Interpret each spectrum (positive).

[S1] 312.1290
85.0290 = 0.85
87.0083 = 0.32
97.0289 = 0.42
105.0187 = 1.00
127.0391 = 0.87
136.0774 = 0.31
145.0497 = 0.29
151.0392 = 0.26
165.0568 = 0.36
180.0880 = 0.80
C11H22NO9+; most likely C11H18O9 as [M+NH4]+. No structure assigned. Likely class: Organooxygen compounds. It comes off at 0.7 min.
Structure candidates for C11H18O9 [M+NH4]+, most likely first: CCOC1OC(COC(=O)CC(=O)O)C(O)C(O)C1O (in silico) (0.19); not listed (0.81)
Assigned peaks: 85.0290 = C4H5O2+; 87.0083 = C3H3O3+; 97.0289 = C5H5O2+; 105.0187 = C3H5O4+; 127.0391 = C6H7O3+; 145.0497 = C6H9O4+; 151.0392 = C8H7O3+

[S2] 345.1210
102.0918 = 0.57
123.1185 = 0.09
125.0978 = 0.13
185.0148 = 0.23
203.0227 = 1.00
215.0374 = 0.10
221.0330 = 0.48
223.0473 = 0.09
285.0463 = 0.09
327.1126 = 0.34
Formula C14H13FN8O2 ([M+H]+), rings plus double bonds: 12. No structure assigned. It comes off at 0.9 min.
Assigned peaks: 327.1126 = C14H12FN8O+ (H2O lost)

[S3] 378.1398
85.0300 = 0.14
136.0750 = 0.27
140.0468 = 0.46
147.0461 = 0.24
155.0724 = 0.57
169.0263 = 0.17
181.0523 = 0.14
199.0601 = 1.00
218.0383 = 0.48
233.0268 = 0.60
The ion is C15H24NO10+. It comes off at 1.1 min.
Assigned peaks: 140.0468 = C7H8O3+•; 155.0724 = C11H9N+•; 181.0523 = C12H7NO+•; 199.0601 = C9H11O5+

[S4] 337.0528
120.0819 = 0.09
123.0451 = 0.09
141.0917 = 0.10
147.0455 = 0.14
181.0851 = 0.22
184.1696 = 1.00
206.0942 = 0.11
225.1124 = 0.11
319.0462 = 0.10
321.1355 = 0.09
No annotation. It comes off at 1.3 min.

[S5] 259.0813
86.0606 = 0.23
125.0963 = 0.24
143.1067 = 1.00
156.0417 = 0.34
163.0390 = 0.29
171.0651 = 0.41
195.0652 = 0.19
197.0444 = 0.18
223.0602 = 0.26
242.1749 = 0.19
C11H15O7+; most likely C11H14O7 as [M+H]+. No structure assigned. It comes off at 1.6 min.
Assigned peaks: 143.1067 = C8H15O2+; 156.0417 = C7H8O4+•; 163.0390 = C9H7O3+ (C2H8O4 lost); 171.0651 = C8H11O4+ (C3H4O3 lost); 195.0652 = C10H11O4+ (CH2O2 + H2O lost); 197.0444 = C9H9O5+ (C2H6O2 lost); 223.0602 = C11H11O5+ (2 H2O lost)

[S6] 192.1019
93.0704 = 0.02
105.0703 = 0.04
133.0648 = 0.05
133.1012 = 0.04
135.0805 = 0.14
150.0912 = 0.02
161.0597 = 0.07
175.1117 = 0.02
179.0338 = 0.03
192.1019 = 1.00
The ion is C11H14NO2+. It comes off at 1.9 min.
Assigned peaks: 93.0704 = C7H9+ (C4H5NO2 lost); 105.0703 = C8H9+ (C3H5NO2 lost); 133.0648 = C9H9O+ (C2H5NO lost); 133.1012 = C10H13+ (CHNO2 lost); 150.0912 = C9H12NO+ (C2H2O lost); 161.0597 = C10H9O2+ (CH5N lost); 192.1019 = precursor

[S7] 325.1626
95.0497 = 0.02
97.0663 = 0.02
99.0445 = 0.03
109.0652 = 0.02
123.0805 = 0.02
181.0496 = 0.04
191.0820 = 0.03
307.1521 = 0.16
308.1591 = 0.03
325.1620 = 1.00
C15H26NaO6+; most likely C15H26O6 as [M+Na]+. No structure assigned. It comes off at 2.0 min.
Assigned peaks: 95.0497 = C6H7O+; 99.0445 = C5H7O2+; 109.0652 = C7H9O+; 307.1521 = C15H24NaO5+ (H2O lost); 325.1620 = precursor

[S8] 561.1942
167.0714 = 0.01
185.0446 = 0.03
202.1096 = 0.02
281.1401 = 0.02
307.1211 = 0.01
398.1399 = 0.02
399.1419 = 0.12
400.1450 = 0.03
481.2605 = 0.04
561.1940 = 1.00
C26H34NaO12+; most likely C26H34O12 as [M+Na]+. No structure assigned. It comes off at 2.1 min.
Assigned peaks: 167.0714 = C9H11O3+; 185.0446 = C8H9O5+; 399.1419 = C20H24NaO7+; 561.1940 = precursor

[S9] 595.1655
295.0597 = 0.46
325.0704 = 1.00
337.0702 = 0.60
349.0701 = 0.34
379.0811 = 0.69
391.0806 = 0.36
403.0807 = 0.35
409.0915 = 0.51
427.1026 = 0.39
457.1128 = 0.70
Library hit: Vicenin 2; C27H30O15; [M+H]+; O=c1cc(-c2ccc(O)cc2)oc2c(C3OC(CO)C(O)C(O)C3O)c(O)c(C3OC(CO)C(O)C(O)C3O)c(O)c12. The spectrum does not separate it from 5,7-dihydroxy-3-(4-hydroxyphenyl)-6,8-bis[3,4,5-trihydroxy-6-(hydroxymethyl)oxan-2-yl]chromen-4-one (O=c1c(-c2ccc(O)cc2)coc2c(C3OC(CO)C(O)C(O)C3O)c(O)c(C3OC(CO)C(O)C(O)C3O)c(O)c12). (Phenylpropanoids and polyketides / Flavonoids). It comes off at 2.1 min.
Assigned peaks: 295.0597 = C17H11O5+; 325.0704 = C18H13O6+; 337.0702 = C19H13O6+; 427.1026 = C22H19O9+; 457.1128 = C23H21O10+

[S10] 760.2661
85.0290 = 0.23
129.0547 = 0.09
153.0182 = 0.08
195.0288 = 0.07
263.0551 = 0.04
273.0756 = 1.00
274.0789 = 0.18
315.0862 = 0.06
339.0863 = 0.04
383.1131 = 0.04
C33H46NO19+; most likely C33H42O19 as [M+NH4]+. No structure assigned. Likely class: Flavonoids. It comes off at 2.2 min.
Structure candidates for C33H42O19 [M+NH4]+, most likely first: CC1OC(OCC2OC(Oc3cc(O)c4c(c3)OC(c3ccc(OC5OC(CO)C(O)C(O)C5O)cc3)CC4=O)C(O)C(O)C2O)C(O)C(O)C1O (0.16); CC1OC(OC2C(Oc3cc(O)c4c(c3)OC(c3ccc(O)cc3)CC4=O)OC(CO)C(O)C2O)C(O)C(O)C1OC1OC(CO)C(O)C(O)C1O (0.11); CC1OC(OC2C(Oc3cc(O)c4c(c3)OC(c3ccc(OC5OC(CO)C(O)C(O)C5O)cc3)CC4=O)OC(CO)C(O)C2O)C(O)C(O)C1O (0.09); not listed (0.64)
Assigned peaks: 85.0290 = C4H5O2+; 129.0547 = C6H9O3+; 153.0182 = C7H5O4+; 195.0288 = C9H7O5+; 263.0551 = C13H11O6+; 273.0756 = C15H13O5+; 315.0862 = C17H15O6+; 339.0863 = C19H15O6+; 383.1131 = C21H19O7+

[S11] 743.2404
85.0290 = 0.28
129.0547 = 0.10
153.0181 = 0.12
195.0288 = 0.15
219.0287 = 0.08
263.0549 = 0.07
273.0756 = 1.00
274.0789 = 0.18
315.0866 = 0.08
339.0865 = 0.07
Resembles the [M+H]+ spectrum of alpha-Glucosyl Hesperidin (COc1ccc(C2CC(=O)c3c(O)cc(OC4OC(COC5OC(C)C(O)C(O)C5O)C(OC5OC(CO)C(O)C(O)C5O)C(O)C4O)cc3O2)cc1O, m/z 773.2499); the precursor differs by -CH2O. That gives C33H42O19 ([M+H]+). The formula is firmer than the structure. It comes off at 2.2 min.
Assigned peaks: 85.0290 = C4H5O2+; 129.0547 = C6H9O3+; 153.0181 = C7H5O4+; 195.0288 = C9H7O5+; 219.0287 = C11H7O5+; 263.0549 = C13H11O6+; 273.0756 = C15H13O5+; 315.0866 = C17H15O6+; 339.0865 = C19H15O6+

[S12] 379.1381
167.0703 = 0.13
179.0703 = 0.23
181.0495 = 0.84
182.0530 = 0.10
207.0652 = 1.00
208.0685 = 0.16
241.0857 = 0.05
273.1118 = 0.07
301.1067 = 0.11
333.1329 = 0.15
C19H23O8+; most likely C19H22O8 as [M+H]+. No structure assigned. It comes off at 2.5 min.
Structure candidates for C19H22O8 [M+H]+, most likely first: COc1cc(C(=O)C(CO)c2cc(OC)c(O)c(OC)c2)cc(OC)c1O (0.18); COc1cc(C(=O)C(CO)Oc2c(OC)cccc2OC)cc(OC)c1O (0.07); not listed (0.75)
Assigned peaks: 167.0703 = C9H11O3+; 179.0703 = C10H11O3+; 181.0495 = C9H9O4+; 207.0652 = C11H11O4+; 241.0857 = C15H13O3+; 273.1118 = C16H17O4+; 301.1067 = C17H17O5+ (C2H6O3 lost); 333.1329 = C18H21O6+ (CH2O2 lost)

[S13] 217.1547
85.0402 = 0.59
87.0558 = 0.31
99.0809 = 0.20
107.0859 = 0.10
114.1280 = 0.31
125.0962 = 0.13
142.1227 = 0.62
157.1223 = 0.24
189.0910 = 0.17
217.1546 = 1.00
Ion formula probably C10H21N2O3+. It comes off at 2.5 min.
Assigned peaks: 85.0402 = C3H5N2O+; 87.0558 = C3H7N2O+; 99.0809 = C6H11O+; 107.0859 = C8H11+; 114.1280 = C7H16N+; 142.1227 = C8H16NO+ (C2H5NO2 lost); 157.1223 = C9H17O2+ (CH4N2O lost); 217.1546 = precursor

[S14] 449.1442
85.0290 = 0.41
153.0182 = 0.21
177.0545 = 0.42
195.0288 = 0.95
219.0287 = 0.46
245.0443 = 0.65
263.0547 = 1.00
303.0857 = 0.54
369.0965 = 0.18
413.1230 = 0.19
The ion is C22H25O10+. Likely class: Flavonoids. It comes off at 2.8 min.
Assigned peaks: 85.0290 = C4H5O2+; 153.0182 = C7H5O4+; 177.0545 = C10H9O3+; 195.0288 = C9H7O5+; 219.0287 = C11H7O5+; 245.0443 = C13H9O5+; 263.0547 = C13H11O6+; 303.0857 = C16H15O6+; 369.0965 = C20H17O7+ (C2H8O3 lost); 413.1230 = C22H21O8+ (2 H2O lost)

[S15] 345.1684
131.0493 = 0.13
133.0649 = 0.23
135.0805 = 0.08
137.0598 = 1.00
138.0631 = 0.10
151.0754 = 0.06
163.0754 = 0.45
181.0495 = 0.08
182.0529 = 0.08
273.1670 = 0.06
The ion is C20H25O5+. It comes off at 3.0 min.
Assigned peaks: 131.0493 = C9H7O+; 133.0649 = C9H9O+; 137.0598 = C8H9O2+; 151.0754 = C9H11O2+; 163.0754 = C10H11O2+; 181.0495 = C9H9O4+

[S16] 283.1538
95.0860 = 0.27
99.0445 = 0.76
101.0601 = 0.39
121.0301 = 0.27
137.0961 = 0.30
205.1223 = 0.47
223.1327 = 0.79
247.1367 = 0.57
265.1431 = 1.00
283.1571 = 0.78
Not annotated. It comes off at 3.0 min.

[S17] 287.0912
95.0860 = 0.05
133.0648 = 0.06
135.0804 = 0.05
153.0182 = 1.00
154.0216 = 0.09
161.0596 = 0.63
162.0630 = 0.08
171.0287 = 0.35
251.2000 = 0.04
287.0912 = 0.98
C16H14O5, [M+H]+: isosakuranetin or an isomer (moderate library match). COc1ccc(C2CC(=O)c3c(O)cc(O)cc3O2)cc1. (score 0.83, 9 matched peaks). It comes off at 3.3 min.
Assigned peaks: 133.0648 = C9H9O+; 153.0182 = C7H5O4+; 161.0596 = C10H9O2+; 171.0287 = C7H7O5+; 287.0912 = precursor

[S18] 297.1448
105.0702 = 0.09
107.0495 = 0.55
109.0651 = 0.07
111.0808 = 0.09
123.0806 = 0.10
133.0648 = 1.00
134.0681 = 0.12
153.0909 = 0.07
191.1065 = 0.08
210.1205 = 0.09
Formula C14H20N2O5 ([M+H]+), rings plus double bonds: 6. No structure assigned. It comes off at 3.4 min.
Assigned peaks: 105.0702 = C8H9+; 107.0495 = C7H7O+; 109.0651 = C7H9O+; 111.0808 = C7H11O+; 133.0648 = C9H9O+; 153.0909 = C9H13O2+; 191.1065 = C12H15O2+

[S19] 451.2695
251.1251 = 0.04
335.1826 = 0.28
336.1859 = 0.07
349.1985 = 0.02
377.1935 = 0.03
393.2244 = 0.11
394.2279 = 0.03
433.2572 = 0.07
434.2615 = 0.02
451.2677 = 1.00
No annotation. It comes off at 3.6 min.

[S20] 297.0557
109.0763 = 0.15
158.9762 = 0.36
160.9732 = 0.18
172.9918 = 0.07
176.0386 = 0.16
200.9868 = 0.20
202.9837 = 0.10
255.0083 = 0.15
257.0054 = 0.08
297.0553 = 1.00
C14H14Cl2N2O, seen as [M+H]+; assigned to imazalil, C=CCOC(Cn1ccnc1)c1ccc(Cl)cc1Cl. Likely class: Benzene and substituted derivatives. It comes off at 3.7 min.
Structure candidates for C14H14Cl2N2O [M+H]+, most likely first: imazalil, C=CCOC(Cn1ccnc1)c1ccc(Cl)cc1Cl (1.00); not listed (0.00)
Assigned peaks: 109.0763 = C6H9N2+; 158.9762 = C7H5Cl2+; 172.9918 = C8H7Cl2+; 176.0386 = C11H9Cl+•; 200.9868 = C9H7Cl2O+ (C5H8N2 lost); 255.0083 = C11H9Cl2N2O+ (C3H6 lost); 297.0553 = precursor

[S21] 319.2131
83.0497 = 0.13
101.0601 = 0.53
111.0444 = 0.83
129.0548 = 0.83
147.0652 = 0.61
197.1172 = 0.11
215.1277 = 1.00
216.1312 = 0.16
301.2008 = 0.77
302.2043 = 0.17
C16H31O6+; most likely C16H30O6 as [M+H]+. No structure assigned. Likely class: Fatty Acyls. It comes off at 3.8 min.
Structure candidates for C16H30O6 [M+H]+, most likely first: bis(3-hydroxy-2,2-dimethylpropyl) hexanedioate, CC(C)(CO)COC(=O)CCCCC(=O)OCC(C)(C)CO (0.21); bis(5-hydroxypentyl) hexanedioate, O=C(CCCCC(=O)OCCCCCO)OCCCCCO (0.05); not listed (0.74)
Assigned peaks: 83.0497 = C5H7O+; 101.0601 = C5H9O2+; 111.0444 = C6H7O2+; 129.0548 = C6H9O3+; 147.0652 = C6H11O4+; 215.1277 = C11H19O4+; 301.2008 = C16H29O5+ (H2O lost)

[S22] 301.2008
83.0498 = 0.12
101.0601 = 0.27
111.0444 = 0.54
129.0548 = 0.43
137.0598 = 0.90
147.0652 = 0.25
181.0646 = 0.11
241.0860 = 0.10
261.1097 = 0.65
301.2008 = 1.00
The ion is C16H29O5+. It comes off at 3.8 min.
Assigned peaks: 83.0498 = C5H7O+; 101.0601 = C5H9O2+; 111.0444 = C6H7O2+; 129.0548 = C6H9O3+; 137.0598 = C8H9O2+; 147.0652 = C6H11O4+; 301.2008 = precursor

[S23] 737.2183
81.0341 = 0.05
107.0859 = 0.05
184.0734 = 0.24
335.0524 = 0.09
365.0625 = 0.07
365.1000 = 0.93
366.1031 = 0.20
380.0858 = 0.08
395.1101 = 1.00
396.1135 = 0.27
Unknown. It comes off at 4.2 min.

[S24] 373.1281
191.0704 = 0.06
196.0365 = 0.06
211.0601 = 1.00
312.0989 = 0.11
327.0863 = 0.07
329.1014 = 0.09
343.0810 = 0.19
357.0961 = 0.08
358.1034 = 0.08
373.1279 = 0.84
C20H21O7+; most likely C20H20O7 as [M+H]+. No structure assigned. It comes off at 4.2 min.
Assigned peaks: 191.0704 = C11H11O3+; 211.0601 = C10H11O5+; 312.0989 = C18H16O5+•; 327.0863 = C18H15O6+ (C2H6O lost); 329.1014 = C18H17O6+ (C2H4O lost); 343.0810 = C18H15O7+ (C2H6 lost); 357.0961 = C19H17O7+ (CH4 lost); 373.1279 = precursor

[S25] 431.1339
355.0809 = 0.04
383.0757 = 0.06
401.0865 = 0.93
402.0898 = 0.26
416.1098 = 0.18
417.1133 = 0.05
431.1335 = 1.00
C22H23O9+; most likely C22H22O9 as [M+H]+. No structure assigned. It comes off at 4.2 min.
Structure candidates for C22H22O9 [M+H]+, most likely first: COc1ccc2c(c1OC)COc1c-2oc2c(OC)c(OC)c(OC)c(OC)c2c1=O (0.25); COc1cc2c(cc1OC)-c1oc3c(OC)c(OC)c(OC)c(OC)c3c(=O)c1OC2 (0.07); not listed (0.68)
Assigned peaks: 355.0809 = C19H15O7+ (C3H8O2 lost); 383.0757 = C20H15O8+ (C2H8O lost); 401.0865 = C20H17O9+ (C2H6 lost); 416.1098 = C21H20O9+•; 431.1335 = precursor

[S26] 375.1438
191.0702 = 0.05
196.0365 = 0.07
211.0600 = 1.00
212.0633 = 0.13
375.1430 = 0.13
C20H23O7+; most likely C20H22O7 as [M+H]+. No structure assigned. It comes off at 4.2 min.
Assigned peaks: 191.0702 = C11H11O3+; 211.0600 = C10H11O5+; 375.1430 = precursor

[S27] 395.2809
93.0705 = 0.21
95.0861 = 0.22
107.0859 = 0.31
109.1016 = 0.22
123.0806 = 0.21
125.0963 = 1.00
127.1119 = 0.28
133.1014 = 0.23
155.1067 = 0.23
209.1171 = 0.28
The ion is C23H39O5+. It comes off at 4.3 min.
Assigned peaks: 93.0705 = C7H9+; 95.0861 = C7H11+; 107.0859 = C8H11+; 109.1016 = C8H13+; 127.1119 = C8H15O+; 133.1014 = C10H13+; 155.1067 = C9H15O2+; 209.1171 = C12H17O3+

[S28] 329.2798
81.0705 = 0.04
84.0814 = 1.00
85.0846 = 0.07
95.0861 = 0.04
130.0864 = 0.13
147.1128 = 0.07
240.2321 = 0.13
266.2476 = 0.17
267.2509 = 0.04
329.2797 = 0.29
Level 3: related to FA 14:1 amide of lysine, with -C2H2 (-26.0157 Da). That gives C18H36N2O3 ([M+H]+). Suggests C2H2 fewer. The link is tentative. It comes off at 4.3 min.
Assigned peaks: 81.0705 = C6H9+; 84.0814 = C5H10N+; 95.0861 = C7H11+; 130.0864 = C6H12NO2+; 147.1128 = C6H15N2O2+; 266.2476 = C17H32NO+ (CH5NO2 lost); 329.2797 = precursor

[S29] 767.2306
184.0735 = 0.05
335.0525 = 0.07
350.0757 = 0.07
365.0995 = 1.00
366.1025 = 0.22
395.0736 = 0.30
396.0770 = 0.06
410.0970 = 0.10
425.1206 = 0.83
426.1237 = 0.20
The ion is C40H40NaO14+. It comes off at 4.4 min.
Structure candidates for C20H20O7 [2M+Na]+, most likely first: Tangeritin, COc1ccc(-c2cc(=O)c3c(OC)c(OC)c(OC)c(OC)c3o2)cc1 (0.17); not listed (0.83)
Assigned peaks: 335.0525 = C17H12NaO6+; 365.0995 = C19H18NaO6+; 395.0736 = C19H16NaO8+; 410.0970 = C20H19NaO8+•; 425.1206 = C21H22NaO8+

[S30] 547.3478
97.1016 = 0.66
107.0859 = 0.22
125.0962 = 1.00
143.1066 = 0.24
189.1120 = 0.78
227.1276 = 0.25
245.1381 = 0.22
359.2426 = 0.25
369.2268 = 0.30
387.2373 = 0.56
C28H51O10+; most likely C28H50O10 as [M+H]+. No structure assigned. It comes off at 4.7 min.
Assigned peaks: 97.1016 = C7H13+; 107.0859 = C8H11+; 143.1066 = C8H15O2+; 189.1120 = C9H17O4+; 227.1276 = C12H19O4+; 245.1381 = C12H21O5+; 359.2426 = C19H35O6+; 369.2268 = C20H33O6+; 387.2373 = C20H35O7+

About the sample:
Listed for the study as a whole: Homo sapiens, environmental samples
Mass spectrometer: Orbitrap (Q-Exactive)
Study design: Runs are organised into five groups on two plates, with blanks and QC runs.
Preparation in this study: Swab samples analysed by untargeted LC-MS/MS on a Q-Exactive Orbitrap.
Sample: material: swab
